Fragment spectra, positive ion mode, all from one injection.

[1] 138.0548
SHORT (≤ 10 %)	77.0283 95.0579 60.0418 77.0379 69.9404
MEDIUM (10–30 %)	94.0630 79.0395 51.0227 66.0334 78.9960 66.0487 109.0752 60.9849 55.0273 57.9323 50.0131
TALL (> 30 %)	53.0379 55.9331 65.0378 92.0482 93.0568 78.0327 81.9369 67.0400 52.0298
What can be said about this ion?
Ion formula C7H8NO2+; adduct and structure open. Class: Pyridines and derivatives. Eluted at 0.1 min.
Fragment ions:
  m/z 51.0227 C4H3+ (loss of C3H5NO2)
  m/z 53.0379 C4H5+ (loss of C3H3NO2)
  m/z 65.0378 C5H5+ (loss of C2H3NO2)
  m/z 66.0334 C4H4N+ (loss of C3H4O2)
  m/z 77.0379 C6H5+ (loss of CH3NO2)
  m/z 78.0327 C5H4N+ (loss of C2H4O2)
  m/z 92.0482 C6H6N+ (loss of CH2O2)

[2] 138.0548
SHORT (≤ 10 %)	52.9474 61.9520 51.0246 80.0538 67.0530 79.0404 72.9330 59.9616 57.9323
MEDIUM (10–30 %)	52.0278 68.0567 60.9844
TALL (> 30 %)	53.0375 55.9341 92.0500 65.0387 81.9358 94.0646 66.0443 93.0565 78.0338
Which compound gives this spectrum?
Ion formula C7H8NO2+; adduct and structure open. Eluted at 0.1 min.
Fragment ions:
  m/z 53.0375 C4H5+ (loss of C3H3NO2)
  m/z 65.0387 C5H5+ (loss of C2H3NO2)
  m/z 67.0530 C5H7+ (loss of C2HNO2)
  m/z 78.0338 C5H4N+ (loss of C2H4O2)
  m/z 92.0500 C6H6N+ (loss of CH2O2)
  m/z 94.0646 C6H8N+ (loss of CO2)

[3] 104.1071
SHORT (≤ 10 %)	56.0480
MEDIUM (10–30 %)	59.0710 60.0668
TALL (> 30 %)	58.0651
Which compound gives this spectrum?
Ion formula C5H14NO+; adduct and structure open. Eluted at 0.3 min.
Fragment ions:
  m/z 56.0480 C3H6N+ (loss of C2H8O)
  m/z 58.0651 C3H8N+ (loss of C2H6O)

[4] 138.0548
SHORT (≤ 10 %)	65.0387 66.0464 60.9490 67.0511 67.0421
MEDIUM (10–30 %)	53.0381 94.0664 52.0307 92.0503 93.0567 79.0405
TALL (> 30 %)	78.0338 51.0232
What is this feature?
Ion formula C7H8NO2+; adduct and structure open. Eluted at 0.3 min.
Fragment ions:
  m/z 51.0232 C4H3+ (loss of C3H5NO2)
  m/z 53.0381 C4H5+ (loss of C3H3NO2)
  m/z 65.0387 C5H5+ (loss of C2H3NO2)
  m/z 78.0338 C5H4N+ (loss of C2H4O2)
  m/z 92.0503 C6H6N+ (loss of CH2O2)
  m/z 94.0664 C6H8N+ (loss of CO2)

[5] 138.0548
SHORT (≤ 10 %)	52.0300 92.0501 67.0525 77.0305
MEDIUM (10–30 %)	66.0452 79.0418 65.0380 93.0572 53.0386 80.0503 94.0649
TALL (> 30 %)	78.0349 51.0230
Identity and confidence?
Ion formula C7H8NO2+; adduct and structure open. Eluted at 0.3 min.
Fragment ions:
  m/z 51.0230 C4H3+ (loss of C3H5NO2)
  m/z 53.0386 C4H5+ (loss of C3H3NO2)
  m/z 65.0380 C5H5+ (loss of C2H3NO2)
  m/z 78.0349 C5H4N+ (loss of C2H4O2)
  m/z 80.0503 C5H6N+ (loss of C2H2O2)
  m/z 92.0501 C6H6N+ (loss of CH2O2)
  m/z 94.0649 C6H8N+ (loss of CO2)

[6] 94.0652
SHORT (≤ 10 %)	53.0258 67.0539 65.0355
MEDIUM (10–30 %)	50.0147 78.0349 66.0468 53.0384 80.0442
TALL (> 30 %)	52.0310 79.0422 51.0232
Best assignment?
Ion formula C6H8N+; adduct and structure open. Class: Pyridines and derivatives. Possibly formed in the source. Eluted at 0.3 min.
Fragment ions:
  m/z 51.0232 C4H3+ (loss of C2H5N)
  m/z 53.0384 C4H5+ (loss of C2H3N)
  m/z 67.0539 C5H7+ (loss of HCN)
  m/z 78.0349 C5H4N+ (loss of CH4)

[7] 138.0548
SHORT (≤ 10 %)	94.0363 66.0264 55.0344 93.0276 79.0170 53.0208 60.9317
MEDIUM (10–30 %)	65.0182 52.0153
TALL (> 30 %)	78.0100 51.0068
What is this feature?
Ion formula C7H8NO2+; adduct and structure open. Eluted at 0.3 min.
Fragment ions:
  m/z 79.0170 C5H3O+ (loss of C2H5NO)

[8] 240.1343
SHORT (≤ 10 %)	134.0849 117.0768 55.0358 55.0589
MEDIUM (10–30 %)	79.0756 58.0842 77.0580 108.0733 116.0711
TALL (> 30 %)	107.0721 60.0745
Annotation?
Unknown. Eluted at 0.4 min.

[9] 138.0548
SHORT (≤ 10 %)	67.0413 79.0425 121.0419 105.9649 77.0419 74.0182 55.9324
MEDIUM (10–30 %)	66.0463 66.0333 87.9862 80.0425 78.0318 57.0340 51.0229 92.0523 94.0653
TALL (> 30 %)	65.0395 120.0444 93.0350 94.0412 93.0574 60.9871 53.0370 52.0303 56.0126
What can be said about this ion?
Ion formula C7H8NO2+; adduct and structure open. Eluted at 1.0 min.
Fragment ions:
  m/z 51.0229 C4H3+ (loss of C3H5NO2)
  m/z 56.0126 C2H2NO+ (loss of C5H6O)
  m/z 57.0340 C3H5O+ (loss of C4H3NO)
  m/z 65.0395 C5H5+ (loss of C2H3NO2)
  m/z 66.0333 C4H4N+ (loss of C3H4O2)
  m/z 94.0653 C6H8N+ (loss of CO2)
  m/z 120.0444 C7H6NO+ (loss of H2O)

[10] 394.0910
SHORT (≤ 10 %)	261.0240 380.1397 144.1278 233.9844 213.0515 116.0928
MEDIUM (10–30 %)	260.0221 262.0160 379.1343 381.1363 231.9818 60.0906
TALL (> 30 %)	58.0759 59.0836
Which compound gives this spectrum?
Not annotated. Eluted at 1.6 min.

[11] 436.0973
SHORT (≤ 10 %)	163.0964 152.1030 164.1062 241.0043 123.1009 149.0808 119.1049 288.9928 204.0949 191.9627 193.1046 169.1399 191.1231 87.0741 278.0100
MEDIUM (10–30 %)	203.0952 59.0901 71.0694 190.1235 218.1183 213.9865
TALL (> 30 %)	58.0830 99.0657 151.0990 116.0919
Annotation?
No confident match or formula. Eluted at 1.9 min.

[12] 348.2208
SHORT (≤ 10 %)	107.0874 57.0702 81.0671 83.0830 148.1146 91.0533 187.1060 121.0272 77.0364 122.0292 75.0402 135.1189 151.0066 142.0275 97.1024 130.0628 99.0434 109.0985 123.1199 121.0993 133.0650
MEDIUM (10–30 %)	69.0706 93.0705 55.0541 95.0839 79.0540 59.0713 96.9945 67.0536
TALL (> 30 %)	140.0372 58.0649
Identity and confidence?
Likely formula C17H33NO4S ([M+H]+, ion C17H34NO4S+). Eluted at 2.1 min.
Structure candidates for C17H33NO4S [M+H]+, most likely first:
  0.20 CCCCC=CCCCCCCCC(=O)N(C)CCS(=O)(=O)O (in silico)
  0.80 other
Fragment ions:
  m/z 55.0541 C4H7+
  m/z 57.0702 C4H9+
  m/z 58.0649 C3H8N+
  m/z 67.0536 C5H7+
  m/z 69.0706 C5H9+
  m/z 79.0540 C6H7+
  m/z 91.0533 C7H7+
  m/z 93.0705 C7H9+
  m/z 95.0839 C7H11+
  m/z 96.9945 CH5O3S+
  m/z 97.1024 C7H13+
  m/z 99.0434 C5H7O2+
  m/z 121.0272 C7H5O2+
  m/z 133.0650 C9H9O+
  m/z 140.0372 C3H10NO3S+
  m/z 148.1146 C7H18NS+
  m/z 151.0066 C4H7O4S+

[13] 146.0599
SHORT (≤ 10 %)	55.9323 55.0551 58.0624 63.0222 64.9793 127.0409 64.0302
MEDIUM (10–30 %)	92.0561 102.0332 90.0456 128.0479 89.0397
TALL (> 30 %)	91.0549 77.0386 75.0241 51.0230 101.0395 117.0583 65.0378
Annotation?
Ion formula C9H8NO+; adduct and structure open. Eluted at 2.4 min.
Fragment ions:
  m/z 51.0230 C4H3+ (loss of C5H5NO)
  m/z 63.0222 C5H3+ (loss of C4H5NO)
  m/z 65.0378 C5H5+ (loss of C4H3NO)
  m/z 77.0386 C6H5+ (loss of C3H3NO)
  m/z 89.0397 C7H5+ (loss of C2H3NO)
  m/z 91.0549 C7H7+ (loss of C2HNO)
  m/z 101.0395 C8H5+ (loss of CH3NO)
  m/z 102.0332 C7H4N+ (loss of C2H4O)
  m/z 128.0479 C9H6N+ (loss of H2O)

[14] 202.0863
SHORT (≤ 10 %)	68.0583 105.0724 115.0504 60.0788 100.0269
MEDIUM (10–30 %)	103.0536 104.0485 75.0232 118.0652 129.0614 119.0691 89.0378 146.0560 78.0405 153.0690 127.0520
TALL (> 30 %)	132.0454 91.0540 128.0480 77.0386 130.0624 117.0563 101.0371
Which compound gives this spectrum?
Tentative composition C12H12NO2+. Eluted at 2.4 min.
Fragment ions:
  m/z 77.0386 C6H5+
  m/z 89.0378 C7H5+
  m/z 91.0540 C7H7+
  m/z 101.0371 C8H5+
  m/z 103.0536 C8H7+ (loss of C4H5NO2)
  m/z 104.0485 C7H6N+ (loss of C5H6O2)
  m/z 118.0652 C8H8N+ (loss of C4H4O2)
  m/z 128.0480 C9H6N+ (loss of C3H6O2)
  m/z 132.0454 C8H6NO+ (loss of C4H6O)

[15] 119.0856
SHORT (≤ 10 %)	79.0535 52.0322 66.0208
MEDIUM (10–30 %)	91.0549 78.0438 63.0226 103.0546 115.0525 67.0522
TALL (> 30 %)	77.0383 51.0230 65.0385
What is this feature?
Ion formula C9H11+; adduct and structure open. Eluted at 2.8 min.
Fragment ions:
  m/z 51.0230 C4H3+ (loss of C5H8)
  m/z 63.0226 C5H3+ (loss of C4H8)
  m/z 65.0385 C5H5+ (loss of C4H6)
  m/z 77.0383 C6H5+ (loss of C3H6)
  m/z 79.0535 C6H7+ (loss of C3H4)
  m/z 91.0549 C7H7+ (loss of C2H4)
  m/z 103.0546 C8H7+ (loss of CH4)

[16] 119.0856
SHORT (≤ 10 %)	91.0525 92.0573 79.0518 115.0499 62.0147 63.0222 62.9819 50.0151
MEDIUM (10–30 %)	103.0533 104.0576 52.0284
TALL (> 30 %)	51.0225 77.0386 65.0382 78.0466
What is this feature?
Ion formula C9H11+; adduct and structure open. Eluted at 2.8 min.
Fragment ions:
  m/z 51.0225 C4H3+ (loss of C5H8)
  m/z 63.0222 C5H3+ (loss of C4H8)
  m/z 65.0382 C5H5+ (loss of C4H6)
  m/z 77.0386 C6H5+ (loss of C3H6)
  m/z 103.0533 C8H7+ (loss of CH4)

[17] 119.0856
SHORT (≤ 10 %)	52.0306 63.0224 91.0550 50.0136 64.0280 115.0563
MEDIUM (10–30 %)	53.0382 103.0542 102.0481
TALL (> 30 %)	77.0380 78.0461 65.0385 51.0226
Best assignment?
Ion formula C9H11+; adduct and structure open. Eluted at 2.8 min.
Fragment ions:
  m/z 51.0226 C4H3+ (loss of C5H8)
  m/z 53.0382 C4H5+ (loss of C5H6)
  m/z 63.0224 C5H3+ (loss of C4H8)
  m/z 65.0385 C5H5+ (loss of C4H6)
  m/z 77.0380 C6H5+ (loss of C3H6)
  m/z 91.0550 C7H7+ (loss of C2H4)
  m/z 103.0542 C8H7+ (loss of CH4)

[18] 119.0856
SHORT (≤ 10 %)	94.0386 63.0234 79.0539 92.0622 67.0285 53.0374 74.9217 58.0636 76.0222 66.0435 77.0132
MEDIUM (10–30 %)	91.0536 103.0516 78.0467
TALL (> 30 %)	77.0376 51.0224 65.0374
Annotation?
Ion formula C9H11+; adduct and structure open. Eluted at 2.8 min.
Fragment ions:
  m/z 51.0224 C4H3+ (loss of C5H8)
  m/z 53.0374 C4H5+ (loss of C5H6)
  m/z 63.0234 C5H3+ (loss of C4H8)
  m/z 65.0374 C5H5+ (loss of C4H6)
  m/z 77.0376 C6H5+ (loss of C3H6)
  m/z 79.0539 C6H7+ (loss of C3H4)
  m/z 91.0536 C7H7+ (loss of C2H4)

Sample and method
Study organism: Marine sponges, algae and tunicates
Study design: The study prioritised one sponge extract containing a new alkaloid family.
Run details: extract: n-BuOH partition of EtOH extract; method: UPLC-QTOF MS/MS, Agilent 6545; material: marine sponge n-BuOH extract
Data set: Marine Specimens Lab
